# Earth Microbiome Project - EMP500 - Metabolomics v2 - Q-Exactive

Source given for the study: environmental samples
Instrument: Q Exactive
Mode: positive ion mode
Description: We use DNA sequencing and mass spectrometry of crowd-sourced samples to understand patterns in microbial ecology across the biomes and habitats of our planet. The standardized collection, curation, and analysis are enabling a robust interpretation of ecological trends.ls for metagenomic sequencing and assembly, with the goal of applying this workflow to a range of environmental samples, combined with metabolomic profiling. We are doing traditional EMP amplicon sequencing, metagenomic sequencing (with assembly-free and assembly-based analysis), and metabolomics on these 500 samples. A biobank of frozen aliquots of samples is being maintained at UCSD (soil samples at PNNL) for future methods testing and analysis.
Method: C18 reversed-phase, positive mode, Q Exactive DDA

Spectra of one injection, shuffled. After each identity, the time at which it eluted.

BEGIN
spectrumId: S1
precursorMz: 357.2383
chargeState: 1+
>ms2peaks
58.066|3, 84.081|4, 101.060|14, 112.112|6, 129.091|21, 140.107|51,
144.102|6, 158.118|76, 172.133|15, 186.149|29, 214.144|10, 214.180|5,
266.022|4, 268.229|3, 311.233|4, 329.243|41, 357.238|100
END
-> Composition C18H33N2O5+; not identified further. Estimated probability 0.93. Elutes at 156 s.
Fragment ions: 357.238 C18H33N2O5+ (precursor); 329.243 C17H33N2O4+ loss of CO; 311.233 C17H31N2O3+ loss of CH2O2; 214.180 C12H24NO2+; 214.144 C11H20NO3+; 186.149 C10H20NO2+; 172.133 C9H18NO2+; 158.118 C8H16NO2+; 144.102 C7H14NO2+; 140.107 C8H14NO+; 129.091 C7H13O2+; 112.112 C7H14N+; 101.060 C5H9O2+; 84.081 C5H10N+; 58.066 C3H8N+

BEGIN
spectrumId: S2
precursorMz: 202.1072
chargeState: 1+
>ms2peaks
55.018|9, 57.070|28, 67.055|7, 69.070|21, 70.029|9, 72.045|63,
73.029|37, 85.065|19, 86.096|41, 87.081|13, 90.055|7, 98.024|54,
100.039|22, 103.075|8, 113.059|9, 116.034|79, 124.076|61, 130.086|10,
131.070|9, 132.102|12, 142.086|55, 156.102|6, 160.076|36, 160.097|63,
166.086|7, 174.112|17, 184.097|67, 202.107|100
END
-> Neutral formula C9H17NO5 ([M+H-H2O]+); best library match pantothenic acid, SMILES CC(C)(CO)C(O)C(=O)NCCC(=O)O. Isomers are not excluded. Elutes at 153 s.
Fragment ions: 202.107 C9H16NO4+ (precursor); 184.097 C9H14NO3+ loss of H2O; 174.112 C8H16NO3+ loss of CO; 166.086 C9H12NO2+ loss of 2 H2O; 160.097 C7H14NO3+ loss of C2H2O; 156.102 C8H14NO2+ loss of CH2O2; 142.086 C7H12NO2+ loss of C2H4O2; 132.102 C6H14NO2+ loss of C3H2O2; 131.070 C6H11O3+ loss of C3H5NO; 130.086 C6H12NO2+ loss of C3H4O2; 124.076 C7H10NO+ loss of C2H6O3; 116.034 C4H6NO3+ loss of C5H10O; 113.059 C6H9O2+ loss of C3H7NO2; 103.075 C5H11O2+ loss of C4H5NO2; 100.039 C4H6NO2+; 98.024 C4H4NO2+; 90.055 C3H8NO2+; 87.081 C5H11O+; 86.096 C5H12N+; 85.065 C5H9O+; 73.029 C3H5O2+; 72.045 C3H6NO+; 70.029 C3H4NO+; 69.070 C5H9+; 67.055 C5H7+; 57.070 C4H9+; 55.018 C3H3O+

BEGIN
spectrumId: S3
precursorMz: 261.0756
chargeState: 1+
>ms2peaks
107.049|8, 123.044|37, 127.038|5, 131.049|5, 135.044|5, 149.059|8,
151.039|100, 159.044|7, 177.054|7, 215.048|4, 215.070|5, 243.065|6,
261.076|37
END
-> C14H13O5+; most likely C14H12O5 as [M+H]+. No structure assigned. Likely class: Stilbenes. Estimated probability 0.96. Elutes at 182 s.
Possible structures for C14H12O5 [M+H]+ (probability): 2-[(E)-2-(3,4-dihydroxyphenyl)ethenyl]benzene-1,3,5-triol, Oc1cc(O)c(C=Cc2ccc(O)c(O)c2)c(O)c1: 6%; 2-[(E)-2-(2,4-dihydroxyphenyl)ethenyl]benzene-1,3,5-triol, Oc1ccc(C=Cc2c(O)cc(O)cc2O)c(O)c1: 5%; 2-[(E)-2-(3,5-dihydroxyphenyl)ethenyl]benzene-1,3,5-triol, Oc1cc(O)cc(C=Cc2c(O)cc(O)cc2O)c1 (in silico): 3%; none of these: 86%
Fragment ions: 261.076 C14H13O5+ (precursor); 243.065 C14H11O4+ loss of H2O; 215.070 C13H11O3+ loss of CH2O2; 177.054 C10H9O3+ loss of C4H4O2; 159.044 C10H7O2+; 151.039 C8H7O3+; 149.059 C9H9O2+; 135.044 C8H7O2+; 131.049 C9H7O+; 127.038 C6H7O3+; 123.044 C7H7O2+; 107.049 C7H7O+

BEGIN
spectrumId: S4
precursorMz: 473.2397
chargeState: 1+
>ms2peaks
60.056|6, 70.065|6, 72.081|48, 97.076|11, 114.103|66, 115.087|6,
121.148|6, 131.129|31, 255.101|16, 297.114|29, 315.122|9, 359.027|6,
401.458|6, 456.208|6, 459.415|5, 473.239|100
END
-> C24H33N4O6+; most likely C24H32N4O6 as [M+H]+. No structure assigned. Estimated probability 0.92. Elutes at 188 s.
Fragment ions: 473.239 C24H33N4O6+ (precursor); 297.114 C21H15NO+•; 255.101 C16H15O3+; 131.129 C5H15N4+; 115.087 C5H11N2O+; 114.103 C5H12N3+; 97.076 C5H9N2+; 72.081 C4H10N+; 70.065 C4H8N+

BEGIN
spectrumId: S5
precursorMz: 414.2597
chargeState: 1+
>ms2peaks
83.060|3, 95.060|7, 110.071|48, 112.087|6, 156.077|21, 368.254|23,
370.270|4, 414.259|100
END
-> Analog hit: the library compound | CCCCCC(CC)NC(Cc1cnc[nH]1)C(=O)O | [M+H]+ | delta +146.0579 | +C6H10O4. That gives C20H35N3O6 ([M+H]+). Elutes at 183 s.
Fragment ions: 414.259 C20H36N3O6+ (precursor); 370.270 C19H36N3O4+ loss of CO2; 368.254 C19H34N3O4+ loss of CH2O2; 156.077 C6H10N3O2+; 112.087 C5H10N3+; 110.071 C5H8N3+; 95.060 C5H7N2+; 83.060 C4H7N2+

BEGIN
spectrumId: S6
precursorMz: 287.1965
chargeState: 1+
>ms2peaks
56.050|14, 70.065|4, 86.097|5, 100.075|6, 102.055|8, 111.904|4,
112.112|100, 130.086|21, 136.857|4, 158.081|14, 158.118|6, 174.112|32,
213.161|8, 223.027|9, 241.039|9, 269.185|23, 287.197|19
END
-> C14H27N2O4+; most likely C14H26N2O4 as [M+H]+. No structure assigned. Likely class: Carboxylic acids and derivatives. Estimated probability 0.71. Elutes at 163 s.
Fragment ions: 287.197 C14H27N2O4+ (precursor); 269.185 C14H25N2O3+ loss of H2O; 174.112 C8H16NO3+; 158.118 C8H16NO2+; 158.081 C7H12NO3+; 130.086 C6H12NO2+; 112.112 C7H14N+; 102.055 C4H8NO2+; 100.075 C5H10NO+; 86.097 C5H12N+; 70.065 C4H8N+; 56.050 C3H6N+

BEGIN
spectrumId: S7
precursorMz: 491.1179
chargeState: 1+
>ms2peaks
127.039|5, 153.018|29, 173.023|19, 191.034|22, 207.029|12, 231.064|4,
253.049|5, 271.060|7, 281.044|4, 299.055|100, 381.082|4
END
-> Composition C23H23O12+; not identified further. Estimated probability 0.97. Elutes at 181 s.
Fragment ions: 381.082 C17H17O10+; 299.055 C16H11O6+; 281.044 C16H9O5+; 271.060 C15H11O5+; 253.049 C15H9O4+; 231.064 C13H11O4+; 207.029 C10H7O5+; 191.034 C10H7O4+; 153.018 C7H5O4+; 127.039 C6H7O3+

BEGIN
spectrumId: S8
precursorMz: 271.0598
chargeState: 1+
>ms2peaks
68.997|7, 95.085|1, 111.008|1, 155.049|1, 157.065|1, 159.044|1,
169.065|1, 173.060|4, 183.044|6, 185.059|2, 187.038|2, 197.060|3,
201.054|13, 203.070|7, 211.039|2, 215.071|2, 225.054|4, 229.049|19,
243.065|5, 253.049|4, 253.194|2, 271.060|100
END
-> Composition C15H11O5+; not identified further. Estimated probability 1.00. Elutes at 180 s.
Fragment ions: 271.060 C15H11O5+ (precursor); 253.049 C15H9O4+ loss of H2O; 243.065 C14H11O4+ loss of CO; 229.049 C13H9O4+ loss of C2H2O; 225.054 C14H9O3+ loss of CH2O2; 215.071 C13H11O3+ loss of C2O2; 211.039 C13H7O3+ loss of C2H4O2; 201.054 C12H9O3+ loss of C3H2O2; 197.060 C13H9O2+ loss of C2H2O3; 187.038 C11H7O3+ loss of C4H4O2; 185.059 C12H9O2+ loss of C3H2O3; 183.044 C12H7O2+ loss of C3H4O3; 173.060 C11H9O2+ loss of C4H2O3; 169.065 C12H9O+; 159.044 C10H7O2+; 157.065 C11H9O+; 155.049 C11H7O+; 111.008 C5H3O3+; 68.997 C3HO2+

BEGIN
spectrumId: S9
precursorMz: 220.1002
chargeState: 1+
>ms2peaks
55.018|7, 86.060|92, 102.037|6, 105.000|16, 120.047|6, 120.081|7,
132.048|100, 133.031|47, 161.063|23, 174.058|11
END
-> C9H18NO3S+; most likely C9H17NO3S as [M+H]+. No structure assigned. Estimated probability 0.71. Elutes at 173 s.
Fragment ions: 174.058 C7H12NO2S+ loss of C2H6O; 161.063 C7H13O2S+ loss of C2H5NO; 133.031 C5H9O2S+ loss of C4H9NO; 132.048 C5H10NOS+ loss of C4H8O2; 120.081 C8H10N+; 120.047 C4H10NOS+; 105.000 C3H5O2S+; 102.037 C4H8NS+; 86.060 C4H8NO+; 55.018 C3H3O+

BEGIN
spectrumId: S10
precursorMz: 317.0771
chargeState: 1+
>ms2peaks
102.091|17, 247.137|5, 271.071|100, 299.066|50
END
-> C15H13N2O6+ fits the precursor and fragments; [M+H]+ of C15H12N2O6. Structure not assigned. Elutes at 131 s.
Fragment ions: 299.066 C15H11N2O5+ loss of H2O; 271.071 C14H11N2O4+ loss of CH2O2

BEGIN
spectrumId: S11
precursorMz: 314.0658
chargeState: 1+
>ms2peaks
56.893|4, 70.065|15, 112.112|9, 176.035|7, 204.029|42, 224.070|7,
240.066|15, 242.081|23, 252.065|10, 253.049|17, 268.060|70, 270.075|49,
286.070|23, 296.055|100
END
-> C16H12NO6+; most likely C16H11NO6 as [M+H]+. No structure assigned. Estimated probability 0.71. Elutes at 153 s.
Possible structures (probability): O=C(O)C(=Cc1ccc(O)c(O)c1)NC(=O)c1ccc(O)c(O)c1 as [M+H-H2O]+: 9%; 3,4-bis(3,4-dihydroxyphenyl)pyrrole-2,5-dione, O=C1NC(=O)C(c2ccc(O)c(O)c2)=C1c1ccc(O)c(O)c1 as [M+H]+: 5%; none of these: 86%
Fragment ions: 296.055 C16H10NO5+ loss of H2O; 286.070 C15H12NO5+ loss of CO; 270.075 C15H12NO4+ loss of CO2; 268.060 C15H10NO4+ loss of CH2O2; 253.049 C15H9O4+ loss of CH3NO2; 252.065 C15H10NO3+ loss of CH2O3; 242.081 C14H12NO3+ loss of C2O3; 240.066 C14H10NO3+ loss of C2H2O3; 224.070 C14H10NO2+ loss of C2H2O4; 204.029 C10H6NO4+; 176.035 C9H6NO3+

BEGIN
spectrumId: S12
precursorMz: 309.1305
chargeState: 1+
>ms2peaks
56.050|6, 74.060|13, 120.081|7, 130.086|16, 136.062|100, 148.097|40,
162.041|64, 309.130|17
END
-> C12H17N6O4+; most likely C12H16N6O4 as [M+H]+. No structure assigned. Estimated probability 0.94. Elutes at 153 s.
Fragment ions: 309.130 C12H17N6O4+ (precursor); 162.041 C6H4N5O+; 148.097 C6H14NO3+; 136.062 C5H6N5+; 130.086 C6H12NO2+; 120.081 C8H10N+; 74.060 C3H8NO+; 56.050 C3H6N+

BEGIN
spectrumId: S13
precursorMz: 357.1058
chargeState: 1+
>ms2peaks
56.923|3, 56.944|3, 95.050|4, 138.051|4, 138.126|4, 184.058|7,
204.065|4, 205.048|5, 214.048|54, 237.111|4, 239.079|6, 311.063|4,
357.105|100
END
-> C16H18N2NaO6+; most likely C16H18N2O6 as [M+Na]+. No structure assigned. This ion alone may not settle the call. Estimated probability 0.90. Elutes at 187 s.
Fragment ions: 357.105 C16H18N2NaO6+ (precursor); 311.063 C14H12N2NaO5+ loss of C2H6O; 239.079 C12H12N2NaO2+; 214.048 C10H9NNaO3+; 204.065 C11H10NO3+; 184.058 C6H11NNaO4+; 95.050 C6H7O+

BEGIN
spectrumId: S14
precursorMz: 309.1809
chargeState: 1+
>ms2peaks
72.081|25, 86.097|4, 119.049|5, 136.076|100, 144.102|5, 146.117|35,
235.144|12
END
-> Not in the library, but it fragments like Tyrosyl-Valine (CC(C)C(NC(=O)C(N)Cc1ccc(O)cc1)C(=O)O) offset by +28.0313 = +C2H4. That gives C16H24N2O4 ([M+H]+). The link is tentative. Elutes at 173 s.
Fragment ions: 235.144 C13H19N2O2+ loss of C3H6O2; 146.117 C7H16NO2+; 144.102 C7H14NO2+; 136.076 C8H10NO+; 119.049 C8H7O+; 86.097 C5H12N+; 72.081 C4H10N+

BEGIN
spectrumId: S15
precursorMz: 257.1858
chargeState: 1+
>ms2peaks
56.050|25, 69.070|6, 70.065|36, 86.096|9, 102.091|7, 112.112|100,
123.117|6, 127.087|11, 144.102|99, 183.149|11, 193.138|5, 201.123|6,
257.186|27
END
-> Composition C13H25N2O3+; not identified further. Estimated probability 0.95. Elutes at 159 s.
Fragment ions: 257.186 C13H25N2O3+ (precursor); 201.123 C9H17N2O3+ loss of C4H8; 183.149 C10H19N2O+ loss of C3H6O2; 144.102 C7H14NO2+; 127.087 C6H11N2O+; 123.117 C9H15+; 112.112 C7H14N+; 102.091 C5H12NO+; 86.096 C5H12N+; 70.065 C4H8N+; 69.070 C5H9+; 56.050 C3H6N+

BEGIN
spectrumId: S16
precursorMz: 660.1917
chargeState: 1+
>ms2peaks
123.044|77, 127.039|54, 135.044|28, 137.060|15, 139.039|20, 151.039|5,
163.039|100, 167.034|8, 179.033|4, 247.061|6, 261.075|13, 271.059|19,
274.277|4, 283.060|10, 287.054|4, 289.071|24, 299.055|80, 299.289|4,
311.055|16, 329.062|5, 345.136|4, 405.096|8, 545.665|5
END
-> C31H34NO15+; most likely C31H30O15 as [M+NH4]+. No structure assigned. Estimated probability 0.94. Elutes at 182 s.
Fragment ions: 405.096 C23H17O7+; 311.055 C17H11O6+; 299.055 C16H11O6+; 289.071 C15H13O6+; 283.060 C16H11O5+; 271.059 C15H11O5+; 261.075 C14H13O5+; 179.033 C9H7O4+; 167.034 C8H7O4+; 163.039 C9H7O3+; 151.039 C8H7O3+; 139.039 C7H7O3+; 137.060 C8H9O2+; 135.044 C8H7O2+; 127.039 C6H7O3+; 123.044 C7H7O2+

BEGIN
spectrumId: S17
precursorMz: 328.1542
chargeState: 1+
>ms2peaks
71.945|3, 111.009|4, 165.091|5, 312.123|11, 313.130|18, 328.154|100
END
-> Composition C19H22NO4+; not identified further. Estimated probability 0.99. Elutes at 159 s.
Fragment ions: 328.154 C19H22NO4+ (precursor); 313.130 C18H19NO4+•; 312.123 C18H18NO4+ loss of CH4; 165.091 C10H13O2+

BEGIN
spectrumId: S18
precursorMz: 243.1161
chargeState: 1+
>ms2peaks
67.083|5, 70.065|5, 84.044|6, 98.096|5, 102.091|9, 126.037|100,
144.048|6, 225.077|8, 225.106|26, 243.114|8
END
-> Ion formula probably C11H19N2O2S+. This ion alone may not settle the call. Estimated probability 0.80. Elutes at 136 s.
Fragment ions: 243.114 C11H19N2O2S+ (precursor); 225.106 C11H17N2OS+ loss of H2O; 144.048 C6H10NOS+ loss of C5H9NO; 126.037 C6H8NS+; 102.091 C5H12NO+; 98.096 C6H12N+; 84.044 C4H6NO+; 70.065 C4H8N+

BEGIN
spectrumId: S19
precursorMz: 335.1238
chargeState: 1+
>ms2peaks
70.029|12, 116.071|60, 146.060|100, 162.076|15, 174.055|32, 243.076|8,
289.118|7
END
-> C16H19N2O6+; most likely C16H18N2O6 as [M+H]+. No structure assigned. Estimated probability 0.97. Elutes at 186 s.
Possible structures for C16H18N2O6 [M+H]+ (probability): CCOC(=O)CC(NC(=O)CC1C(=O)Nc2ccccc21)C(=O)O (in silico): 15%; none of these: 85%
Fragment ions: 289.118 C15H17N2O4+ loss of CH2O2; 243.076 C13H11N2O3+ loss of C3H8O3; 174.055 C10H8NO2+; 162.076 C6H12NO4+; 146.060 C9H8NO+; 116.071 C5H10NO2+; 70.029 C3H4NO+

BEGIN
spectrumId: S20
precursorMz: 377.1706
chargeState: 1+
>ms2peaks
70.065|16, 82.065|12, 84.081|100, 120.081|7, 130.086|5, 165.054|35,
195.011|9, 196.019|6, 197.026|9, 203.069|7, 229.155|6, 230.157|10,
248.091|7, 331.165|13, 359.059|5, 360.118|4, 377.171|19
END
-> Ion formula probably C19H25N2O6+. This ion alone may not settle the call. Estimated probability 0.57. Elutes at 184 s.
Fragment ions: 377.171 C19H25N2O6+ (precursor); 331.165 C18H23N2O4+ loss of CH2O2; 248.091 C13H14NO4+; 229.155 C11H21N2O3+; 203.069 C12H11O3+; 165.054 C9H9O3+; 130.086 C6H12NO2+; 120.081 C8H10N+; 84.081 C5H10N+; 82.065 C5H8N+; 70.065 C4H8N+
